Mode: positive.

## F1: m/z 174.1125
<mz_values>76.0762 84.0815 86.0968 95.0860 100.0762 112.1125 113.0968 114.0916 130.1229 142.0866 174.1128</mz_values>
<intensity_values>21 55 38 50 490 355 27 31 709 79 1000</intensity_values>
<ion>"" "C5H10N+" "C5H12N+" "C7H11+" "C5H10NO+" "C7H14N+" "" "C6H12NO+" "C7H16NO+" "C7H12NO2+" "precursor"</ion>
Which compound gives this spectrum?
The ion is C8H16NO3+. Possibly formed in the source. Retention 3.1 min.

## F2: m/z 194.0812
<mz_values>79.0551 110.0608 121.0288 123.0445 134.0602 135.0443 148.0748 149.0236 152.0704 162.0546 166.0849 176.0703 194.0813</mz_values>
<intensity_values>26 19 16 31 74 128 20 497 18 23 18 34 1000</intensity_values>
<ion>"C6H7+" "" "" "C7H7O2+" "C8H8NO+" "C8H7O2+" "" "C8H5O3+" "" "" "" "C10H10NO2+" "precursor"</ion>
Best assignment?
Likely formula C10H11NO3 ([M+H]+, ion C10H12NO3+). Likely class: Benzene and substituted derivatives. Retention 3.2 min.

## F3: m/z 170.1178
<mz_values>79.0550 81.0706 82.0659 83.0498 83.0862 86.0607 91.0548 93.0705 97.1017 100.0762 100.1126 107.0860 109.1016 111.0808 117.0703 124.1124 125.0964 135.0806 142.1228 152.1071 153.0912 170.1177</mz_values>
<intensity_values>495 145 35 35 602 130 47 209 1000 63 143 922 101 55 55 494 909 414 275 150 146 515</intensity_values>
<ion>"C6H7+" "C6H9+" "" "" "C6H11+" "C4H8NO+" "C7H7+" "C7H9+" "C7H13+" "C5H10NO+" "C6H14N+" "C8H11+" "C8H13+" "C7H11O+" "C9H9+" "C8H14N+" "C8H13O+" "C9H11O+" "C8H16NO+" "C9H14NO+" "C9H13O2+" "precursor"</ion>
Best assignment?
The ion is C9H16NO2+. Retention 3.2 min.
Candidates for C9H17NO3 [M+H-H2O]+, with the chance of each: 9-amino-9-oxononanoic acid, NC(=O)CCCCCCCC(=O)O 0.10; something else 0.90

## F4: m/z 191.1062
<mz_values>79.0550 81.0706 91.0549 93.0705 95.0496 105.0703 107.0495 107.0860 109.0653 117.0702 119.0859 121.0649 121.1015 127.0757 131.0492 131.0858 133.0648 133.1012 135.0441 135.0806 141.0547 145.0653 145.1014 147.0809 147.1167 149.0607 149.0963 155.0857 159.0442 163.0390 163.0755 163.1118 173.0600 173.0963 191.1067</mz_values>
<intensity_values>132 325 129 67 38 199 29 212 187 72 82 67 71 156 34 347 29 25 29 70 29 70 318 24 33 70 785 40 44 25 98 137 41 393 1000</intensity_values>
<ion>"C6H7+" "C6H9+" "C7H7+" "C7H9+" "C6H7O+" "C8H9+" "" "C8H11+" "C7H9O+" "C9H9+" "C9H11+" "C8H9O+" "C9H13+" "C7H11O2+" "C9H7O+" "C10H11+" "" "" "" "C9H11O+" "" "C10H9O+" "C11H13+" "" "C11H15+" "C9H9O2+" "C10H13O+" "C12H11+" "" "" "C10H11O2+" "C11H15O+" "" "C12H13O+" "precursor"</ion>
Which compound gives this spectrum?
The ion is C12H15O2+. Retention 3.3 min.

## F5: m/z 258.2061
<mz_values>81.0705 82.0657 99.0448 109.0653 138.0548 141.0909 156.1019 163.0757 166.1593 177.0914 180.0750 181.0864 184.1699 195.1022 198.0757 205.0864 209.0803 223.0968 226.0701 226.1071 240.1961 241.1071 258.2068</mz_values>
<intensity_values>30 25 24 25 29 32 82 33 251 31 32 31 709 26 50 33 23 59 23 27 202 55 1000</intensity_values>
<ion>"C6H9+" "" "" "" "" "C8H13O2+" "C8H14NO2+" "" "C11H20N+" "" "" "" "C11H22NO+" "" "" "" "" "" "" "" "C14H26NO2+" "" "precursor"</ion>
Annotation?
Likely formula C14H27NO3 ([M+H]+, ion C14H28NO3+). Retention 3.3 min.

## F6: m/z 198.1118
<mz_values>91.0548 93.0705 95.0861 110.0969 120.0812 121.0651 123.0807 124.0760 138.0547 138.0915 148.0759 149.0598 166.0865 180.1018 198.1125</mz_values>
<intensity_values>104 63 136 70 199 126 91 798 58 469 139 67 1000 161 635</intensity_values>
<ion>"C7H7+" "C7H9+" "C7H11+" "C7H12N+" "C8H10N+" "C8H9O+" "C8H11O+" "C7H10NO+" "C7H8NO2+" "C8H12NO+" "C9H10NO+" "C9H9O2+" "C9H12NO2+" "C10H14NO2+" "precursor"</ion>
Best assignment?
The ion is C10H16NO3+. Retention 3.3 min.

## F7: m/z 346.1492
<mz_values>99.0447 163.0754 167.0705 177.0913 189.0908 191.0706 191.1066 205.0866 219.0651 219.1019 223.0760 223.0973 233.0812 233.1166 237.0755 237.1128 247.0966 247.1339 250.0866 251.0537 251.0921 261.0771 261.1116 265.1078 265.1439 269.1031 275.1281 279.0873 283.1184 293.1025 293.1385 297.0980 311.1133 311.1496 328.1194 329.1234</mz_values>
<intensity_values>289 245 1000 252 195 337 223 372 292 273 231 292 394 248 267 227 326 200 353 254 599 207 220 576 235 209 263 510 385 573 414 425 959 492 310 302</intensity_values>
<ion>"C5H7O2+" "C10H11O2+" "C9H11O3+" "C11H13O2+" "C12H13O2+" "" "C12H15O2+" "C12H13O3+" "C12H11O4+" "C13H15O3+" "" "C12H15O4+" "C13H13O4+" "" "C12H13O5+" "C13H17O4+" "C14H15O4+" "" "" "" "C13H15O5+" "C14H13O5+" "" "C14H17O5+" "" "C13H17O6+" "" "C14H15O6+" "C14H19O6+" "C15H17O6+" "" "C14H17O7+" "C15H19O7+" "" "" "C15H21O8+"</ion>
What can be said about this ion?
Likely formula C15H20O8 ([M+NH4]+, ion C15H24NO8+). Retention 3.3 min.

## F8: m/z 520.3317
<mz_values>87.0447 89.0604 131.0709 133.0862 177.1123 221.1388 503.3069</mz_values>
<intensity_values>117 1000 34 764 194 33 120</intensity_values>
<ion>"C4H7O2+" "C4H9O2+ (piece *CCOCCO)" "C6H11O3+" "C6H13O3+ (piece *CCOCCOCCO)" "C8H17O4+ (piece *CCOCCOCCOCCO)" "C10H21O5+ (piece *CCOCCOCCOCCOCCO)" "C22H47O12+"</ion>
What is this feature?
[M+NH4]+ of undecaethylene glycol (C22H46O12); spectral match. OCCOCCOCCOCCOCCOCCOCCOCCOCCOCCOCCO. (Organic oxygen compounds > Organooxygen compounds). Retention 3.2 min.

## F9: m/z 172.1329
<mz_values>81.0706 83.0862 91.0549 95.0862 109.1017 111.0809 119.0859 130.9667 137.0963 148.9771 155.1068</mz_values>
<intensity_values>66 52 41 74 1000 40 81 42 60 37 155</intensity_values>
<ion>"C6H9+" "C6H11+" "C7H7+" "C7H11+" "C8H13+" "" "C9H11+" "" "C9H13O+" "" "C9H15O2+"</ion>
Identity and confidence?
Likely formula C9H14O2 ([M+NH4]+, ion C9H18NO2+). Retention 3.3 min.

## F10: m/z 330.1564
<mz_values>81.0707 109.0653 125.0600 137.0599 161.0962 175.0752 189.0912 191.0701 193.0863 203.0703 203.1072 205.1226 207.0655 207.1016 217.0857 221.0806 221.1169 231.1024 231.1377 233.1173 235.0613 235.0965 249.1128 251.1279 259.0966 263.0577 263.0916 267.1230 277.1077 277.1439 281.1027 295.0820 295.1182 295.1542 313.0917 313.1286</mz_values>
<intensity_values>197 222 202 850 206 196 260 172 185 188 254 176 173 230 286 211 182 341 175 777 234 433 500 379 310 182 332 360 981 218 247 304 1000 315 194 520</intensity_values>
<ion>"C6H9+" "C7H9O+" "C7H9O2+" "C8H9O2+" "C11H13O+" "C11H11O2+" "C12H13O2+" "" "C11H13O3+" "C12H11O3+" "C13H15O2+" "C13H17O2+" "" "C12H15O3+" "C13H13O3+" "C12H13O4+" "C13H17O3+" "C14H15O3+" "" "C14H17O3+" "C12H11O5+" "C13H15O4+" "C14H17O4+" "C14H19O4+" "C15H15O4+" "" "C14H15O5+" "C14H19O5+" "C15H17O5+" "" "C14H17O6+" "" "C15H19O6+" "" "" "C15H21O7+"</ion>
What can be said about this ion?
Likely formula C15H20O7 ([M+NH4]+, ion C15H24NO7+). Retention 3.3 min.

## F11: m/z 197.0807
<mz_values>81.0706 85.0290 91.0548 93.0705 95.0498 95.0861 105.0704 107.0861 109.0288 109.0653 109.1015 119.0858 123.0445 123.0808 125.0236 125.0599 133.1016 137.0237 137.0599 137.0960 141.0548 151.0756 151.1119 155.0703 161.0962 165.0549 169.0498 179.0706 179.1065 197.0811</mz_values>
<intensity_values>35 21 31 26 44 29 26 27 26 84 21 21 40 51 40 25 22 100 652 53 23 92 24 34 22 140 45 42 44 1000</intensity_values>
<ion>"C6H9+" "" "C7H7+" "C7H9+" "C6H7O+" "C7H11+" "" "C8H11+" "" "C7H9O+" "" "" "C7H7O2+" "C8H11O+" "C6H5O3+" "" "" "C7H5O3+" "C8H9O2+" "" "" "C9H11O2+" "" "C8H11O3+" "" "C9H9O3+" "C8H9O4+" "C10H11O3+" "" "precursor"</ion>
Identity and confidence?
The ion is C10H13O4+. Retention 3.2 min.

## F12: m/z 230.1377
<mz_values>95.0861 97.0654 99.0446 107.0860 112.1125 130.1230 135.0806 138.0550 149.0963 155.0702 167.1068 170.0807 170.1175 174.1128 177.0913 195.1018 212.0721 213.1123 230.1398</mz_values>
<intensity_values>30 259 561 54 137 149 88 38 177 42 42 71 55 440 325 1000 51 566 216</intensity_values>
<ion>"" "C6H9O+" "C5H7O2+" "C8H11+" "" "" "C9H11O+" "" "C10H13O+" "C8H11O3+" "C10H15O2+" "" "C9H16NO2+" "C8H16NO3+" "C11H13O2+" "C11H15O3+" "" "C11H17O4+" "precursor"</ion>
Annotation?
The ion is C11H20NO4+. Likely class: Lactones. Retention 3.3 min.

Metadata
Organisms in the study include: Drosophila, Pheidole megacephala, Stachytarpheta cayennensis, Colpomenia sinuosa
MS platform: Q Exactive
Preparation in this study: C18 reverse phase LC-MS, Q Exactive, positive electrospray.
Sample: method: C18 reverse phase, positive mode, Q Exactive; extract: methanol (100%); material: seawater dissolved organic matter; latitude and longitude as deposited: 21.64 N, 158.06 W
Dataset: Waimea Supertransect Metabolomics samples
